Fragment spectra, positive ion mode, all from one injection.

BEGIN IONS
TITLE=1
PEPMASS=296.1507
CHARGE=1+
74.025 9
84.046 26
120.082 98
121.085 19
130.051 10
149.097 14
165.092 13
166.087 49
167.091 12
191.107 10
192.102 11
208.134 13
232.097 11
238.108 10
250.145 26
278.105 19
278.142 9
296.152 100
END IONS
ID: Ion C15H22NO5+, likely [M+H]+ of C15H21NO5; structure open. (p = 0.97). It comes off at 215 s.
Fragment ions: m/z 74.025 C2H4NO2+; m/z 84.046 C4H6NO+; m/z 120.082 C8H10N+; m/z 130.051 C5H8NO3+; m/z 149.097 C10H13O+; m/z 165.092 C10H13O2+; m/z 166.087 C9H12NO2+; m/z 191.107 C12H15O2+; m/z 192.102 C11H14NO2+; m/z 208.134 C12H18NO2+ (loss of C3H4O3); m/z 232.097 C13H14NO3+ (loss of C2H8O2); m/z 238.108 C12H16NO4+ (loss of C3H6O); m/z 250.145 C14H20NO3+ (loss of CH2O2); m/z 278.142 C15H20NO4+ (loss of H2O); m/z 296.152 C15H22NO5+ precursor

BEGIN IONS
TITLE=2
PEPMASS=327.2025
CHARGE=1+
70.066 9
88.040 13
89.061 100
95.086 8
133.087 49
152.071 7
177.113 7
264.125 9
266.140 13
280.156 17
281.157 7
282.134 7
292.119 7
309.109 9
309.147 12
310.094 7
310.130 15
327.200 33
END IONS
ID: C14H30O8, seen as [M+H]+; assigned to heptaethylene glycol, OCCOCCOCCOCCOCCOCCOCCO. Likely class: Organooxygen compounds. (p = 1.00). It comes off at 220 s.
Structure candidates for C14H30O8 [M+H]+, most likely first: heptaethylene glycol, OCCOCCOCCOCCOCCOCCOCCO, p=100%; none of these, p=0%
Fragment ions: m/z 89.061 C4H9O2+ (*CCOCCO); m/z 95.086 C7H11+; m/z 177.113 C8H17O4+ (*CCOCCOCCOCCO); m/z 327.200 C14H31O8+ precursor

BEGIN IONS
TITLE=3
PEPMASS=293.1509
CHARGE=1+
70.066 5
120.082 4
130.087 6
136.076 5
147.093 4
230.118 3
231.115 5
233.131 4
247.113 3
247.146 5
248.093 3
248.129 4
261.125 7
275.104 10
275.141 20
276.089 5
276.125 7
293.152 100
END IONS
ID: Composition C15H21N2O4+; not identified further. (p = 1.00). It comes off at 211 s.
Fragment ions: m/z 70.066 C4H8N+; m/z 120.082 C8H10N+; m/z 130.087 C6H12NO2+; m/z 136.076 C8H10NO+; m/z 147.093 C9H11N2+; m/z 230.118 C14H16NO2+ (loss of CH5NO2); m/z 231.115 C13H15N2O2+ (loss of C2H6O2); m/z 233.131 C13H17N2O2+ (loss of C2H4O2); m/z 247.146 C14H19N2O2+ (loss of CH2O2); m/z 248.093 C13H14NO4+ (loss of C2H7N); m/z 248.129 C14H18NO3+ (loss of CH3NO); m/z 261.125 C14H17N2O3+ (loss of CH4O); m/z 275.141 C15H19N2O3+ (loss of H2O); m/z 276.125 C15H18NO4+ (loss of NH3); m/z 293.152 C15H21N2O4+ precursor

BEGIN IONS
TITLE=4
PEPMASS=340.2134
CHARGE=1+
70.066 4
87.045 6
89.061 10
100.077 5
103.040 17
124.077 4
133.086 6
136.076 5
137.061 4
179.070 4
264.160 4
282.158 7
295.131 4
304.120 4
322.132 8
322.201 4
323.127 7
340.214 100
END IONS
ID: Composition C18H30NO5+; not identified further. (p = 0.91). It comes off at 219 s.
Fragment ions: m/z 70.066 C4H8N+; m/z 87.045 C4H7O2+; m/z 100.077 C5H10NO+; m/z 103.040 C4H7O3+; m/z 124.077 C7H10NO+; m/z 136.076 C8H10NO+; m/z 137.061 C8H9O2+; m/z 264.160 C15H22NO3+ (loss of C3H8O2); m/z 340.214 C18H30NO5+ precursor

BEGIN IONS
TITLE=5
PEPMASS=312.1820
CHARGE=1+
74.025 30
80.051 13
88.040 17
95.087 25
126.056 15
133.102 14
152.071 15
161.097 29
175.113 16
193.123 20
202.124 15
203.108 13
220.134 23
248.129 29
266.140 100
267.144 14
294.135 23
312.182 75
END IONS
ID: Composition C16H26NO5+; not identified further. (p = 0.99). It comes off at 213 s.
Fragment ions: m/z 74.025 C2H4NO2+; m/z 80.051 C5H6N+; m/z 88.040 C3H6NO2+; m/z 95.087 C7H11+; m/z 126.056 C6H8NO2+; m/z 152.071 C8H10NO2+; m/z 161.097 C11H13O+; m/z 175.113 C12H15O+; m/z 193.123 C12H17O2+; m/z 202.124 C13H16NO+; m/z 203.108 C13H15O2+; m/z 220.134 C13H18NO2+ (loss of C3H8O3); m/z 248.129 C14H18NO3+ (loss of C2H8O2); m/z 266.140 C14H20NO4+ (loss of C2H6O); m/z 312.182 C16H26NO5+ precursor

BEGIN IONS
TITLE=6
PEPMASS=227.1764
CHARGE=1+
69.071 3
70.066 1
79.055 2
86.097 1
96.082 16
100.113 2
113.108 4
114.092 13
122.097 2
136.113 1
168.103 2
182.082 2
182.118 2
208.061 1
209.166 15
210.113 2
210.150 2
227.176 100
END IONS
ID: Composition C12H23N2O2+; not identified further. (p = 1.00). It comes off at 206 s.
Fragment ions: m/z 69.071 C5H9+; m/z 70.066 C4H8N+; m/z 79.055 C6H7+; m/z 86.097 C5H12N+; m/z 96.082 C6H10N+; m/z 100.113 C6H14N+; m/z 113.108 C6H13N2+; m/z 114.092 C6H12NO+; m/z 122.097 C8H12N+; m/z 136.113 C9H14N+ (loss of C3H9NO2); m/z 168.103 C9H14NO2+ (loss of C3H9N); m/z 182.118 C10H16NO2+ (loss of C2H7N); m/z 209.166 C12H21N2O+ (loss of H2O); m/z 210.150 C12H20NO2+ (loss of NH3); m/z 227.176 C12H23N2O2+ precursor

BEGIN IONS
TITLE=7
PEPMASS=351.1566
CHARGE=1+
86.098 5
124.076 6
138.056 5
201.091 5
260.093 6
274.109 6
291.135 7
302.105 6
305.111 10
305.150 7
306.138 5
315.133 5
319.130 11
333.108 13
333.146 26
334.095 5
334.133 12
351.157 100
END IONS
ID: Composition C17H23N2O6+; not identified further. (p = 0.91). It comes off at 206 s.
Structure candidates for C17H22N2O6 [M+H]+, most likely first: NC1C2C(CC(=O)O)OCC=C3CN4CCC1(C(=O)C(=O)O)C4CC32, p=16%; COCCNC(=O)c1c(-c2ccc(OC)c(OC)c2)noc1C(C)O, p=3%; none of these, p=81%
Fragment ions: m/z 86.098 C5H12N+; m/z 124.076 C7H10NO+; m/z 138.056 C7H8NO2+; m/z 201.091 C13H13O2+; m/z 260.093 C14H14NO4+ (loss of C3H9NO2); m/z 274.109 C15H16NO4+ (loss of C2H7NO2); m/z 291.135 C15H19N2O4+ (loss of C2H4O2); m/z 302.105 C16H16NO5+ (loss of CH7NO); m/z 319.130 C16H19N2O5+ (loss of CH4O); m/z 333.146 C17H21N2O5+ (loss of H2O); m/z 351.157 C17H23N2O6+ precursor

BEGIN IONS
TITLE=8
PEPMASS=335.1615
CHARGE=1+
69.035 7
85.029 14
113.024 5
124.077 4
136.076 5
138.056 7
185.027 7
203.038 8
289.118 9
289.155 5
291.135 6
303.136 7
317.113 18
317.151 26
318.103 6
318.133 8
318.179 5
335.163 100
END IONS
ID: Composition C17H23N2O5+; not identified further. (p = 0.97). It comes off at 209 s.
Fragment ions: m/z 69.035 C4H5O+; m/z 85.029 C4H5O2+; m/z 113.024 C5H5O3+; m/z 124.077 C7H10NO+; m/z 136.076 C8H10NO+; m/z 138.056 C7H8NO2+; m/z 289.155 C16H21N2O3+ (loss of CH2O2); m/z 291.135 C15H19N2O4+ (loss of C2H4O); m/z 303.136 C16H19N2O4+ (loss of CH4O); m/z 317.151 C17H21N2O4+ (loss of H2O); m/z 335.163 C17H23N2O5+ precursor

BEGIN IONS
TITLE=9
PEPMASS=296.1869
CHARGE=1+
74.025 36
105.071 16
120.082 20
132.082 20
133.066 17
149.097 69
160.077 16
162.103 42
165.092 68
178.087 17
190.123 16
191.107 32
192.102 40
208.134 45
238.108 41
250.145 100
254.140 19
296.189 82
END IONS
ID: Composition C16H26NO4+; not identified further. (p = 1.00). It comes off at 221 s.
Fragment ions: m/z 74.025 C2H4NO2+; m/z 105.071 C8H9+; m/z 120.082 C8H10N+; m/z 132.082 C9H10N+; m/z 133.066 C9H9O+; m/z 149.097 C10H13O+; m/z 160.077 C10H10NO+; m/z 165.092 C10H13O2+; m/z 178.087 C10H12NO2+; m/z 190.123 C12H16NO+; m/z 191.107 C12H15O2+; m/z 208.134 C12H18NO2+ (loss of C4H8O2); m/z 238.108 C12H16NO4+ (loss of C4H10); m/z 250.145 C14H20NO3+ (loss of C2H6O); m/z 254.140 C13H20NO4+ (loss of C3H6); m/z 296.189 C16H26NO4+ precursor

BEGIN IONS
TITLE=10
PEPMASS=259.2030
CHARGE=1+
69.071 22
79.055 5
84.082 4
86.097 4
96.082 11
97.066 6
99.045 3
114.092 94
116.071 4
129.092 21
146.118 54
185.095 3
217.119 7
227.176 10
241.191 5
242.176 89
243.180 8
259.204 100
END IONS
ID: Ion C13H27N2O3+, likely [M+H]+ of C13H26N2O3; structure open. (p = 0.97). It comes off at 214 s.
Structure candidates for C13H26N2O3 [M+H]+, most likely first: methyl 6-(6-aminohexanoylamino)hexanoate, COC(=O)CCCCCNC(=O)CCCCCN (in silico), p=14%; none of these, p=86%
Fragment ions: m/z 69.071 C5H9+; m/z 79.055 C6H7+; m/z 84.082 C5H10N+; m/z 96.082 C6H10N+; m/z 97.066 C6H9O+; m/z 114.092 C6H12NO+; m/z 116.071 C5H10NO2+; m/z 129.092 C7H13O2+; m/z 146.118 C7H16NO2+; m/z 227.176 C12H23N2O2+ (loss of CH4O); m/z 242.176 C13H24NO3+ (loss of NH3); m/z 259.204 C13H27N2O3+ precursor

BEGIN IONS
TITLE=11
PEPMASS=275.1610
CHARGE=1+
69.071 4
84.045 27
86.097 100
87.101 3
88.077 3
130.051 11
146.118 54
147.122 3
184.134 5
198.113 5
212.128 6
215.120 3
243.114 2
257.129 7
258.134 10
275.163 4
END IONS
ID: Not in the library, but it fragments like gamma-Glutamylleucine (CC(C)CC(NC(=O)CCC(N)C(=O)O)C(=O)O) offset by +14.0157 = +CH2. Formula C12H22N2O5, [M+H]+. Likely change: one more CH2 (methylated form or homolog). The formula is firmer than the structure. It comes off at 225 s.
Fragment ions: m/z 84.045 C4H6NO+; m/z 86.097 C5H12N+; m/z 130.051 C5H8NO3+; m/z 146.118 C7H16NO2+; m/z 184.134 C10H18NO2+ (loss of C2H5NO3); m/z 198.113 C10H16NO3+ (loss of C2H7NO2); m/z 212.128 C11H18NO3+ (loss of CH5NO2); m/z 275.163 C12H23N2O5+ precursor

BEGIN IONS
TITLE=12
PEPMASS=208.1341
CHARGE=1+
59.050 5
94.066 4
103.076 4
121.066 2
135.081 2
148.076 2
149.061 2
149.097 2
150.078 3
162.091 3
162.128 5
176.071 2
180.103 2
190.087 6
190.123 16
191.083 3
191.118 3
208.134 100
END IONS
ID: Composition C12H18NO2+; not identified further. (p = 1.00). It comes off at 207 s.
Fragment ions: m/z 59.050 C3H7O+; m/z 94.066 C6H8N+; m/z 103.076 C5H11O2+; m/z 121.066 C8H9O+ (loss of C4H9NO); m/z 148.076 C9H10NO+ (loss of C3H8O); m/z 149.061 C9H9O2+ (loss of C3H9N); m/z 149.097 C10H13O+ (loss of C2H5NO); m/z 162.091 C10H12NO+ (loss of C2H6O); m/z 162.128 C11H16N+ (loss of CH2O2); m/z 180.103 C10H14NO2+ (loss of C2H4); m/z 190.123 C12H16NO+ (loss of H2O); m/z 208.134 C12H18NO2+ precursor

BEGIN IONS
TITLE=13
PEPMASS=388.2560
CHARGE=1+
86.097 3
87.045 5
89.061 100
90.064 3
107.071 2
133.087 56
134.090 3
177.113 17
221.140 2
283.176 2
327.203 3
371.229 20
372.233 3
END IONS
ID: C16H34O9, seen as [M+NH4]+; assigned to Octaethylene glycol, OCCOCCOCCOCCOCCOCCOCCOCCO. Likely class: Organooxygen compounds. (p = 0.90). It comes off at 224 s.
Structure candidates for C16H34O9 [M+NH4]+, most likely first: Octaethylene glycol, OCCOCCOCCOCCOCCOCCOCCOCCO, p=90%; none of these, p=10%
Fragment ions: m/z 87.045 C4H7O2+; m/z 89.061 C4H9O2+ (*CCOCCO); m/z 177.113 C8H17O4+ (*CCOCCOCCOCCO); m/z 371.229 C16H35O9+ (loss of NH3)

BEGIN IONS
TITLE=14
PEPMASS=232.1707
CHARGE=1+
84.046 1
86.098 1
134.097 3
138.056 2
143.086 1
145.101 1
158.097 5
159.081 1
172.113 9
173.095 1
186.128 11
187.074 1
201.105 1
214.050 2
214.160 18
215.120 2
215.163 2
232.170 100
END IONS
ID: Ion C15H22NO+, likely [M+H]+ of C15H21NO; structure open. (p = 0.78). It comes off at 218 s.
Fragment ions: m/z 84.046 C4H6NO+; m/z 86.098 C5H12N+; m/z 134.097 C9H12N+ (loss of C6H10O); m/z 143.086 C11H11+ (loss of C4H11NO); m/z 145.101 C11H13+ (loss of C4H9NO); m/z 158.097 C11H12N+ (loss of C4H10O); m/z 159.081 C11H11O+ (loss of C4H11N); m/z 172.113 C12H14N+ (loss of C3H8O); m/z 186.128 C13H16N+ (loss of C2H6O); m/z 214.160 C15H20N+ (loss of H2O); m/z 232.170 C15H22NO+ precursor

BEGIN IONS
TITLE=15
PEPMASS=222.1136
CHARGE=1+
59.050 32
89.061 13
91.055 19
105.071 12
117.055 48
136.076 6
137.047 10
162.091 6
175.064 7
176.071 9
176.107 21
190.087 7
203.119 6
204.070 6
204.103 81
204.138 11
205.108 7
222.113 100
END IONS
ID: Composition C12H16NO3+; not identified further. (p = 1.00). It comes off at 216 s.
Fragment ions: m/z 59.050 C3H7O+; m/z 91.055 C7H7+; m/z 105.071 C8H9+; m/z 117.055 C5H9O3+; m/z 136.076 C8H10NO+ (loss of C4H6O2); m/z 176.071 C10H10NO2+ (loss of C2H6O); m/z 176.107 C11H14NO+ (loss of CH2O2); m/z 190.087 C11H12NO2+ (loss of CH4O); m/z 204.103 C12H14NO2+ (loss of H2O); m/z 222.113 C12H16NO3+ precursor

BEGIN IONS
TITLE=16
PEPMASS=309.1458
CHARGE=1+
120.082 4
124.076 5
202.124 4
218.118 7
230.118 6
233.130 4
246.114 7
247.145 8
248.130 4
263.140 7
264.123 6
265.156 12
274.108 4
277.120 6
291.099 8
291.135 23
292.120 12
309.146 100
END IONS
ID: Composition C15H21N2O5+; not identified further. (p = 0.97). It comes off at 207 s.
Fragment ions: m/z 120.082 C8H10N+; m/z 124.076 C7H10NO+; m/z 202.124 C13H16NO+; m/z 230.118 C14H16NO2+ (loss of CH5NO3); m/z 233.130 C13H17N2O2+ (loss of C2H4O3); m/z 246.114 C14H16NO3+ (loss of CH5NO2); m/z 247.145 C14H19N2O2+ (loss of CH2O3); m/z 248.130 C14H18NO3+ (loss of CH3NO2); m/z 263.140 C14H19N2O3+ (loss of CH2O2); m/z 265.156 C14H21N2O3+ (loss of CO2); m/z 274.108 C15H16NO4+ (loss of H2O + NH3); m/z 277.120 C14H17N2O4+ (loss of CH4O); m/z 291.135 C15H19N2O4+ (loss of H2O); m/z 292.120 C15H18NO5+ (loss of NH3); m/z 309.146 C15H21N2O5+ precursor

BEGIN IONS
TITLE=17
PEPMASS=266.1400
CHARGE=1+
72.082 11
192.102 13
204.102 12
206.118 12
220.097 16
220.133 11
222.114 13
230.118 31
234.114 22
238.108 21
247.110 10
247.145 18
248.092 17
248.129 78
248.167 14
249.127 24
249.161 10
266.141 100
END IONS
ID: Composition C14H20NO4+; not identified further. (p = 1.00). It comes off at 226 s.
Fragment ions: m/z 72.082 C4H10N+; m/z 192.102 C11H14NO2+ (loss of C3H6O2); m/z 204.102 C12H14NO2+ (loss of C2H6O2); m/z 206.118 C12H16NO2+ (loss of C2H4O2); m/z 220.097 C12H14NO3+ (loss of C2H6O); m/z 220.133 C13H18NO2+ (loss of CH2O2); m/z 222.114 C12H16NO3+ (loss of C2H4O); m/z 230.118 C14H16NO2+ (loss of 2 H2O); m/z 234.114 C13H16NO3+ (loss of CH4O); m/z 238.108 C12H16NO4+ (loss of C2H4); m/z 248.129 C14H18NO3+ (loss of H2O); m/z 266.141 C14H20NO4+ precursor

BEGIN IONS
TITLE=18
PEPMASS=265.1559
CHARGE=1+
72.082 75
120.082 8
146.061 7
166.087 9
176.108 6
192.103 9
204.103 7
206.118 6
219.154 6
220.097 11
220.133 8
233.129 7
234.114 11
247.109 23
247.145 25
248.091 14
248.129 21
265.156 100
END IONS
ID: Ion C14H21N2O3+, likely [M+H]+ of C14H20N2O3; structure open. Likely class: Carboxylic acids and derivatives. (p = 0.93). It comes off at 218 s.
Structure candidates for C14H20N2O3 [M+H]+, most likely first: Valylphenylalanine, CC(C)C(N)C(=O)NC(Cc1ccccc1)C(=O)O, p=11%; none of these, p=89%
Fragment ions: m/z 72.082 C4H10N+; m/z 120.082 C8H10N+; m/z 146.061 C9H8NO+; m/z 166.087 C9H12NO2+ (loss of C5H9NO); m/z 176.108 C11H14NO+ (loss of C3H7NO2); m/z 192.103 C11H14NO2+ (loss of C3H7NO); m/z 204.103 C12H14NO2+ (loss of C2H7NO); m/z 206.118 C12H16NO2+ (loss of C2H5NO); m/z 220.097 C12H14NO3+ (loss of C2H7N); m/z 234.114 C13H16NO3+ (loss of CH5N); m/z 247.145 C14H19N2O2+ (loss of H2O); m/z 248.129 C14H18NO3+ (loss of NH3); m/z 265.156 C14H21N2O3+ precursor

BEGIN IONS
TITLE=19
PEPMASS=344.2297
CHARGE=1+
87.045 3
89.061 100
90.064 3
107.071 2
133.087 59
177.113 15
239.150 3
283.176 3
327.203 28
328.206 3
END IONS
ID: C14H30O8, seen as [M+NH4]+; assigned to heptaethylene glycol, OCCOCCOCCOCCOCCOCCOCCO. (p = 0.96). It comes off at 212 s.
Structure candidates for C14H30O8 [M+NH4]+, most likely first: heptaethylene glycol, OCCOCCOCCOCCOCCOCCOCCO, p=96%; none of these, p=4%
Fragment ions: m/z 89.061 C4H9O2+ (*CCOCCO); m/z 177.113 C8H17O4+ (*CCOCCOCCOCCO); m/z 327.203 C14H31O8+ (loss of NH3)

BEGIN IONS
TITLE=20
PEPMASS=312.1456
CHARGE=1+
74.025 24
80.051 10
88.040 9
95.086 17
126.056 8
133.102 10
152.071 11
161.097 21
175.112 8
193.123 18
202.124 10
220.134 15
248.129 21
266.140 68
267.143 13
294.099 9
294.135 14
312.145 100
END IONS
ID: Ion C15H22NO6+, likely [M+H]+ of C15H21NO6; structure open. (p = 0.98). It comes off at 218 s.
Structure candidates for C15H21NO6 [M+H]+, most likely first: Domoic acid, CC(=CC=CC(C)C(=O)O)C1CNC(C(=O)O)C1CC(=O)O, p=11%; none of these, p=89%
Fragment ions: m/z 74.025 C2H4NO2+; m/z 80.051 C5H6N+; m/z 88.040 C3H6NO2+; m/z 95.086 C7H11+; m/z 126.056 C6H8NO2+; m/z 152.071 C8H10NO2+; m/z 161.097 C11H13O+; m/z 175.112 C12H15O+; m/z 193.123 C12H17O2+; m/z 202.124 C13H16NO+; m/z 220.134 C13H18NO2+ (loss of C2H4O4); m/z 248.129 C14H18NO3+ (loss of CH2O2 + H2O); m/z 266.140 C14H20NO4+ (loss of CH2O2); m/z 294.135 C15H20NO5+ (loss of H2O); m/z 312.145 C15H22NO6+ precursor

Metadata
Listed for the study as a whole: Synechococcus, environmental samples
Instrument: Q Exactive
Sample: method: Pos mode, MS2
Project: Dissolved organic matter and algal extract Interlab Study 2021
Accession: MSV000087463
